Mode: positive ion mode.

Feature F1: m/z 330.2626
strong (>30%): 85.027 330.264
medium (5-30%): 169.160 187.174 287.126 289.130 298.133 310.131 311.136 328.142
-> Level 3: CAR 11:0 | C18H35NO4 | [M+H]+. It comes off at 6.8 min.
Annotated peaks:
85.027 = C4H5O2+
330.264 = precursor

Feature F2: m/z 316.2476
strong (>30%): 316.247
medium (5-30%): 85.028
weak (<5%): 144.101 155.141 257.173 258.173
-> Level 3: CAR 10:0 | C17H33NO4 | [M+H]+. It comes off at 6.4 min.
Annotated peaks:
85.028 = C4H5O2+
144.101 = C7H14NO2+
155.141 = C10H19O+
257.173 = C14H25O4+ loss of C3H9N
316.247 = precursor

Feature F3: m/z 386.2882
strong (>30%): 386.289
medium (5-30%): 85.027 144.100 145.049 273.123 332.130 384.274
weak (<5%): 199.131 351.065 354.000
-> CAR 14:1;O, C21H39NO5, [M+H]+; acylcarnitine by its class-specific fragments. It comes off at 6.7 min.
Annotated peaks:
85.027 = C4H5O2+
144.100 = C7H14NO2+
145.049 = C6H9O4+
199.131 = C11H19O3+
386.289 = precursor

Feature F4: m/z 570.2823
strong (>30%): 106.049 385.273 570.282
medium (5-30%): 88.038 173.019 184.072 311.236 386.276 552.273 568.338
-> C28H44NO9P, [M+H]+: LPS 22:6 or an isomer (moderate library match). The chain is known only by its carbons and double bonds. Class: lysophosphatidylserine. It comes off at 8.2 min.
Annotated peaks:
106.049 = C3H8NO3+
173.019 = C3H10O6P+
311.236 = C22H31O+
385.273 = C25H37O3+
570.282 = precursor

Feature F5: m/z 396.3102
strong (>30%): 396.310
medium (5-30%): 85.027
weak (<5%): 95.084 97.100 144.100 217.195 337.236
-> CAR 16:2, C23H41NO4, [M+H]+; acylcarnitine by its class-specific fragments. The chain is known only by its carbons and double bonds. It comes off at 7.8 min.
Annotated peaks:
85.027 = C4H5O2+
95.084 = C7H11+
97.100 = C7H13+
144.100 = C7H14NO2+
217.195 = C16H25+
337.236 = C20H33O4+ loss of C3H9N
396.310 = precursor

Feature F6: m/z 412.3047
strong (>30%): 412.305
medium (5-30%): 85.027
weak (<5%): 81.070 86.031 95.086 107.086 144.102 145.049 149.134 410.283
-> CAR 16:2;O, C23H41NO5, [M+H]+; acylcarnitine by its class-specific fragments. It comes off at 7.1 min.
Annotated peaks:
81.070 = C6H9+
85.027 = C4H5O2+
95.086 = C7H11+
144.102 = C7H14NO2+
145.049 = C6H9O4+
412.305 = precursor

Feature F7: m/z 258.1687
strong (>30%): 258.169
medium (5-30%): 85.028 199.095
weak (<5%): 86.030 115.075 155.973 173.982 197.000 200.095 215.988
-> Composition C13H24NO4+; not identified further. Likely class: Fatty Acyls. It comes off at 3.8 min.
Annotated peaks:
85.028 = C4H5O2+
115.075 = C6H11O2+
199.095 = C10H15O4+ loss of C3H9N
258.169 = precursor

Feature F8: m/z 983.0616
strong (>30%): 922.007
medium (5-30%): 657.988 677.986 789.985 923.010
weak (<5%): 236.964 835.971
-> Not annotated. It comes off at 2.5 min.

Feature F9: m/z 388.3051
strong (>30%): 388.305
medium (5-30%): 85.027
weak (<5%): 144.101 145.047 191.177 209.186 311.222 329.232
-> Lipid: CAR 14:0;O (C21H41NO5, [M+H]+). It comes off at 7.1 min.
Annotated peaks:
85.027 = C4H5O2+
144.101 = C7H14NO2+
191.177 = C14H23+
329.232 = C18H33O5+ loss of C3H9N
388.305 = precursor

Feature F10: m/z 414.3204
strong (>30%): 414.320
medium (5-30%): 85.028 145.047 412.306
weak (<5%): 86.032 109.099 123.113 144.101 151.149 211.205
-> Lipid: CAR 16:1;O (C23H43NO5, [M+H]+). The places of the oxygens and of any double bond are not determined. It comes off at 7.4 min.
Annotated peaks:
85.028 = C4H5O2+
109.099 = C8H13+
144.101 = C7H14NO2+
211.205 = C14H27O+
414.320 = precursor

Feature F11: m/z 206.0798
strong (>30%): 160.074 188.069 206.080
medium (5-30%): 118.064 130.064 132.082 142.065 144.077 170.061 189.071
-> C11H11NO3, [M+H]+: Indolelactic acid or an isomer (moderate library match). O=C(O)C(O)Cc1c[nH]c2ccccc12. (Organoheterocyclic compounds / Indoles and derivatives). It comes off at 4.3 min.
Annotated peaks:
118.064 = C8H8N+ loss of C3H4O3
130.064 = C9H8N+ loss of C2H4O3
142.065 = C10H8N+ loss of CH2O2 + H2O
160.074 = C10H10NO+ loss of CH2O2
188.069 = C11H10NO2+ loss of H2O
206.080 = precursor

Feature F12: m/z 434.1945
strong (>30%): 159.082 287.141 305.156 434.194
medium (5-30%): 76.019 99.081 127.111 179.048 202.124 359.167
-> C18H32N3O7S+; most likely C18H31N3O7S as [M+H]+. No structure assigned. Likely class: Carboxylic acids and derivatives. It comes off at 4.7 min.
Possible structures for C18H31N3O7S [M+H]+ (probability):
CCCCCC(=O)CCSCC(NC(=O)CCC(N)C(=O)O)C(=O)NCC(=O)O (in silico), p=19%
not listed, p=81%
Annotated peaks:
127.111 = C8H15O+
159.082 = C8H15OS+
202.124 = C10H20NOS+
287.141 = C13H23N2O3S+
434.194 = precursor

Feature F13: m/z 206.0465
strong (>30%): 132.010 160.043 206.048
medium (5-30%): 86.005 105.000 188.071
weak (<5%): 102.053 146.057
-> C7H12NO4S+; most likely C7H11NO4S as [M+H]+. No structure assigned. Likely class: Carboxylic acids and derivatives. It comes off at 3.5 min.
Possible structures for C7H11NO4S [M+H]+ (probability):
2-ethoxycarbonyl-1,3-thiazolidine-4-carboxylic acid, CCOC(=O)C1NC(C(=O)O)CS1, p=18%
CC(C(=O)O)C1NC(C(=O)O)CS1 (in silico), p=9%
not listed, p=73%
Annotated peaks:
86.005 = C3H4NS+
102.053 = C4H8NO2+
105.000 = C3H5O2S+
132.010 = C4H6NO2S+ loss of C3H6O2
160.043 = C6H10NO2S+ loss of CH2O2
206.048 = precursor

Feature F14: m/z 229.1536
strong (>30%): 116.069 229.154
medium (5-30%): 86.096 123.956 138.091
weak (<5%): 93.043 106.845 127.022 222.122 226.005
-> C11H21N2O3+; most likely C11H20N2O3 as [M+H]+. No structure assigned. Likely class: Carboxylic acids and derivatives. It comes off at 3.2 min.
Possible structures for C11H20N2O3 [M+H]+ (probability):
H-Ile-Pro-OH, CCC(C)C(N)C(=O)N1CCCC1C(=O)O, p=10%
Leucylproline, CC(C)CC(N)C(=O)N1CCCC1C(=O)O, p=5%
not listed, p=85%
Annotated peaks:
86.096 = C5H12N+
93.043 = C5H5N2+
116.069 = C5H10NO2+
138.091 = C8H12NO+ loss of C3H9NO2
229.154 = precursor

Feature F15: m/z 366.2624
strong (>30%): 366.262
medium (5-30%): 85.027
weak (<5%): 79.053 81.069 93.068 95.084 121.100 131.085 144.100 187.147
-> Composition C21H36NO4+; not identified further. Likely class: Fatty Acyls. It comes off at 6.7 min.
Annotated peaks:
79.053 = C6H7+
81.069 = C6H9+
85.027 = C4H5O2+
93.068 = C7H9+
95.084 = C7H11+
121.100 = C9H13+
131.085 = C10H11+
144.100 = C7H14NO2+
187.147 = C14H19+
366.262 = precursor

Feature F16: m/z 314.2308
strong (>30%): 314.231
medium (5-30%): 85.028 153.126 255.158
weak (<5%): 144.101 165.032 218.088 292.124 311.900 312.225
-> Lipid: CAR 10:1 (C17H31NO4, [M+H]+). It comes off at 5.7 min.
Annotated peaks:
85.028 = C4H5O2+
144.101 = C7H14NO2+
153.126 = C10H17O+
255.158 = C14H23O4+ loss of C3H9N
314.231 = precursor

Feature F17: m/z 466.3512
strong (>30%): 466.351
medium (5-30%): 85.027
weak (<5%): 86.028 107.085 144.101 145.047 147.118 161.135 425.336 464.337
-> Level 3: CAR 20:3;O | C27H47NO5 | [M+H]+. It comes off at 8.1 min.
Annotated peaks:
85.027 = C4H5O2+
107.085 = C8H11+
144.101 = C7H14NO2+
466.351 = precursor

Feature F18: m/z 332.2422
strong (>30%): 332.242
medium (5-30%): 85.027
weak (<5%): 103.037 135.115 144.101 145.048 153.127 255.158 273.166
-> [M+H]+ of CAR 10:0;O, C17H33NO5 (rule-based lipid annotation). It comes off at 5.4 min.
Annotated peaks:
85.027 = C4H5O2+
103.037 = C4H7O3+
135.115 = C10H15+
144.101 = C7H14NO2+
145.048 = C6H9O4+
153.127 = C10H17O+
255.158 = C14H23O4+ loss of C3H11NO
273.166 = C14H25O5+ loss of C3H9N
332.242 = precursor

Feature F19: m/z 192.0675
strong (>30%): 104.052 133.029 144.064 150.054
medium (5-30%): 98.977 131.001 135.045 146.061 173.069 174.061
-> C7H14NO3S+; most likely C7H13NO3S as [M+H]+. No structure assigned. Likely class: Carboxylic acids and derivatives. It comes off at 3.1 min.
Possible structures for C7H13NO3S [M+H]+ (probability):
N-acetyl-dl-methionine, CSCCC(NC(C)=O)C(=O)O, p=39%
2-(butanoylamino)-3-sulfanylpropanoic acid, CCCC(=O)NC(CS)C(=O)O, p=13%
not listed, p=48%
Annotated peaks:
104.052 = C4H10NS+ loss of C3H4O3
135.045 = C5H11O2S+ loss of C2H3NO
144.064 = C6H10NO3+ loss of CH4S

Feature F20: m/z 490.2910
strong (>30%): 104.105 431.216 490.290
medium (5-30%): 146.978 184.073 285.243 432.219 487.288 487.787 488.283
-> Lipid LPC 14:0 (C22H46NO7P, [M+Na]+); chains and positions are not fixed. It comes off at 7.7 min.
Annotated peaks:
104.105 = C5H14NO+
431.216 = C19H37NaO7P+ loss of C3H9N
490.290 = precursor

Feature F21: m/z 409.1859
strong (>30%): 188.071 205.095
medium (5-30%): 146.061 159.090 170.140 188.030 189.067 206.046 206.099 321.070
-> Composition C22H25N4O4+; not identified further. Likely class: Indoles and derivatives. It comes off at 2.8 min.
Annotated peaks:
159.090 = C10H11N2+
188.071 = C11H10NO2+
189.067 = C15H9+
205.095 = C11H13N2O2+

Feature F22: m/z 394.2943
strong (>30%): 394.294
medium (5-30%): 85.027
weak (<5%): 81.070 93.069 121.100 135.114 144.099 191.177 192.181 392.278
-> Composition C23H40NO4+; not identified further. Likely class: Fatty Acyls. It comes off at 7.6 min.
Annotated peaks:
81.070 = C6H9+
85.027 = C4H5O2+
93.069 = C7H9+
121.100 = C9H13+
191.177 = C14H23+
394.294 = precursor

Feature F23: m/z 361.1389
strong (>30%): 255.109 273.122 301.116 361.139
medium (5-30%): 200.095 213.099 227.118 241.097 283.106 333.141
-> C18H21N2O6+; most likely C18H20N2O6 as [M+H]+. No structure assigned. It comes off at 4.3 min.
Annotated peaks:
227.118 = C14H15N2O+
241.097 = C14H13N2O2+
273.122 = C15H17N2O3+ loss of C3H4O3
283.106 = C16H15N2O3+ loss of C2H6O3
301.116 = C16H17N2O4+ loss of C2H4O2
333.141 = C17H21N2O5+ loss of CO
361.139 = precursor

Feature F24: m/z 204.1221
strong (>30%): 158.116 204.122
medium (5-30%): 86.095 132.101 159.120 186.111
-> Composition C9H18NO4+; not identified further. Likely class: Carboxylic acids and derivatives. It comes off at 4.2 min.
Annotated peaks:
86.095 = C5H12N+
132.101 = C6H14NO2+ loss of C3H4O2
158.116 = C8H16NO2+ loss of CH2O2
186.111 = C9H16NO3+ loss of H2O
204.122 = precursor

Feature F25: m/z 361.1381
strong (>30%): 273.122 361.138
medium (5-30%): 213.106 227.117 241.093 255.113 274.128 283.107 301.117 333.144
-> C18H21N2O6+; most likely C18H20N2O6 as [M+H]+. No structure assigned. It comes off at 4.8 min.
Possible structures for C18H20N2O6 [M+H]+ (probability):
CC1=C(CCC(=O)O)C(=Cc2[nH]c(C=O)c(C)c2CCC(=O)O)NC1=O (in silico), p=9%
Cc1c(-c2[nH]c(C=O)c(CCC(=O)O)c2C)[nH]c(C=O)c1CCC(=O)O (in silico), p=3%
Cc1c(C=O)[nH]c(-c2[nH]c(C=O)c(C)c2CCC(=O)O)c1CCC(=O)O (in silico), p=3%
not listed, p=85%
Annotated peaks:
227.117 = C14H15N2O+
255.113 = C15H15N2O2+
273.122 = C15H17N2O3+ loss of C3H4O3
283.107 = C16H15N2O3+ loss of C2H6O3
301.117 = C16H17N2O4+ loss of C2H4O2
333.144 = C17H21N2O5+ loss of CO
361.138 = precursor

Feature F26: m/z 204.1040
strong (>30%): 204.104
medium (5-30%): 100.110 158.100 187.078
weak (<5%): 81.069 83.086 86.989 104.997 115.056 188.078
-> C9H18NO2S+; most likely C9H17NO2S as [M+H]+. No structure assigned. Likely class: Carboxylic acids and derivatives. It comes off at 4.3 min.
Possible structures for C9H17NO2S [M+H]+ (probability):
2-pentyl-1,3-thiazolidine-4-carboxylic acid, CCCCCC1NC(C(=O)O)CS1, p=25%
2-pentan-2-yl-1,3-thiazolidine-4-carboxylic acid, CCCC(C)C1NC(C(=O)O)CS1, p=10%
CC(C)CCC1NC(C(=O)O)CS1 (in silico), p=6%
not listed, p=59%
Annotated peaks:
81.069 = C6H9+
83.086 = C6H11+
86.989 = C3H3OS+
100.110 = C6H14N+
115.056 = C6H11S+ loss of C3H7NO2
158.100 = C8H16NS+ loss of CH2O2
187.078 = C9H15O2S+ loss of NH3
204.104 = precursor

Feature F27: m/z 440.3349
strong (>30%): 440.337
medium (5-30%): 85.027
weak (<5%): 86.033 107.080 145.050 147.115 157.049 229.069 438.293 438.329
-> Level 3: CAR 18:2;O | C25H45NO5 | [M+H]+. It comes off at 7.8 min.
Annotated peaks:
85.027 = C4H5O2+
145.050 = C6H9O4+
147.115 = C11H15+
157.049 = C7H9O4+
440.337 = precursor

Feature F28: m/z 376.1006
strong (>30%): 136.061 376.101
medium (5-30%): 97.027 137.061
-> C12H19N5O7P+; most likely C12H18N5O7P as [M+H]+. No structure assigned. Likely class: Purine nucleotides. It comes off at 3.0 min.
Possible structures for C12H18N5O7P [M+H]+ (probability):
CCOP(=O)(O)OCC1OC(n2cnc3c(N)ncnc32)C(O)C1O, p=26%
not listed, p=74%
Annotated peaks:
97.027 = C5H5O2+
376.101 = precursor

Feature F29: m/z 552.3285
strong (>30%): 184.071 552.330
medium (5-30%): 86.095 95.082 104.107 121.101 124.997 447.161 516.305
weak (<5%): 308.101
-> Composition C26H51NO9P+; not identified further. Likely class: Glycerophospholipids. It comes off at 6.3 min.
Annotated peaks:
86.095 = C5H12N+
104.107 = C5H14NO+
121.101 = C9H13+
184.071 = C5H15NO4P+
516.305 = C26H47NO7P+ loss of 2 H2O
552.330 = precursor

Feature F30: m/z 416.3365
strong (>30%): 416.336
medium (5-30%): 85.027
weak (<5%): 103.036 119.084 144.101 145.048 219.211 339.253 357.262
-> Fragments are those of a acylcarnitine. Mass fits CAR 16:0;O, C23H45NO5, as [M+H]+. It comes off at 7.9 min.
Annotated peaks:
85.027 = C4H5O2+
119.084 = C9H11+
144.101 = C7H14NO2+
145.048 = C6H9O4+
219.211 = C16H27+
339.253 = C20H35O4+ loss of C3H11NO
357.262 = C20H37O5+ loss of C3H9N
416.336 = precursor

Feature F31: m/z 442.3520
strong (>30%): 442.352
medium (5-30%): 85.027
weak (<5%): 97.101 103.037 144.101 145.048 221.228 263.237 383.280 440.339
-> [M+H]+ of CAR 18:1;O, C25H47NO5 (rule-based lipid annotation). It comes off at 8.2 min.
Annotated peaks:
85.027 = C4H5O2+
97.101 = C7H13+
144.101 = C7H14NO2+
145.048 = C6H9O4+
263.237 = C18H31O+
383.280 = C22H39O5+ loss of C3H9N
442.352 = precursor

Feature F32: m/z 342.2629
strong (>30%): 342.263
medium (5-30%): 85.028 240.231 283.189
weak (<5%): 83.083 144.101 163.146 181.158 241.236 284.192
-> [M+H]+ of CAR 12:1, C19H35NO4 (rule-based lipid annotation). The chain is known only by its carbons and double bonds. It comes off at 6.7 min.
Annotated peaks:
85.028 = C4H5O2+
144.101 = C7H14NO2+
163.146 = C12H19+
181.158 = C12H21O+
240.231 = C15H30NO+
283.189 = C16H27O4+ loss of C3H9N
342.263 = precursor

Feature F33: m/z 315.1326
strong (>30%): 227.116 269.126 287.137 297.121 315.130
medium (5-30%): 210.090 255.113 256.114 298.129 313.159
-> C17H19N2O4+; most likely C17H18N2O4 as [M+H]+. No structure assigned. It comes off at 5.1 min.
Annotated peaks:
210.090 = C14H12NO+
227.116 = C14H15N2O+ loss of C3H4O3
255.113 = C15H15N2O2+ loss of C2H4O2
269.126 = C16H17N2O2+ loss of CH2O2
287.137 = C16H19N2O3+ loss of CO
297.121 = C17H17N2O3+ loss of H2O
315.130 = precursor

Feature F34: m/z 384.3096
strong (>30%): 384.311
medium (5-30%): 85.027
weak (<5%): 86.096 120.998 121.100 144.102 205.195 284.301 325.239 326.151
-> [M+H]+ of CAR 15:1, C22H41NO4 (rule-based lipid annotation). Double-bond position and branching are not determined. It comes off at 7.9 min.
Annotated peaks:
85.027 = C4H5O2+
86.096 = C5H12N+
121.100 = C9H13+
144.102 = C7H14NO2+
205.195 = C15H25+
384.311 = precursor

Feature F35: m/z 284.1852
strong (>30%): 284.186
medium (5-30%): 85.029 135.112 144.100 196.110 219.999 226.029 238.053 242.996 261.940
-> Lipid: CAR 8:2 (C15H25NO4, [M+H]+). It comes off at 4.7 min.
Annotated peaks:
85.029 = C4H5O2+
144.100 = C7H14NO2+
196.110 = C14H14N+ loss of CH12O4
284.186 = precursor

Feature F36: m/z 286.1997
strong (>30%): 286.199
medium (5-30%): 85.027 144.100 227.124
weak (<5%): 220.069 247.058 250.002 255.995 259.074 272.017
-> CAR 8:1, C15H27NO4, [M+H]+; acylcarnitine by its class-specific fragments. It comes off at 4.9 min.
Annotated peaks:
85.027 = C4H5O2+
144.100 = C7H14NO2+
286.199 = precursor

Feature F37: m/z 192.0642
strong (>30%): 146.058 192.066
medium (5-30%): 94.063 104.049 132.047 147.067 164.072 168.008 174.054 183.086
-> C10H10NO3+; most likely C10H9NO3 as [M+H]+. No structure assigned. It comes off at 4.7 min.
Possible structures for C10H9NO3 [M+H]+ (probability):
(2-oxo-2,3-dihydro-1H-indol-3-yl)acetic acid, O=C(O)CC1C(O)=Nc2ccccc21, p=10%
2-oxo-1,2,3,4-tetrahydroquinoline-4-carboxylic acid, O=C(O)C1CC(O)=Nc2ccccc21, p=4%
not listed, p=86%
Annotated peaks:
104.049 = C7H6N+ loss of C3H4O3
146.058 = C9H8NO+ loss of CH2O2
174.054 = C10H8NO2+ loss of H2O
192.066 = precursor

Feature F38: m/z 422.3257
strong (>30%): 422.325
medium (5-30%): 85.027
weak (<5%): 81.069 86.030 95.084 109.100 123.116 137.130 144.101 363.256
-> Composition C25H44NO4+; not identified further. Likely class: Fatty Acyls. It comes off at 8.1 min.
Annotated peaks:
81.069 = C6H9+
85.027 = C4H5O2+
95.084 = C7H11+
109.100 = C8H13+
123.116 = C9H15+
144.101 = C7H14NO2+
422.325 = precursor

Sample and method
Organism or sample type: Mus musculus
Instrument: maXis
Study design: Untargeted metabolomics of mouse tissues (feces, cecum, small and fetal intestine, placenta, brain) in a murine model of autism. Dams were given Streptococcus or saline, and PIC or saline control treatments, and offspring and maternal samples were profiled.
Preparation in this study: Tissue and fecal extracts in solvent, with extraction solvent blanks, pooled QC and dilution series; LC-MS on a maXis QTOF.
Project: CalTech murine model autism study
Keywords: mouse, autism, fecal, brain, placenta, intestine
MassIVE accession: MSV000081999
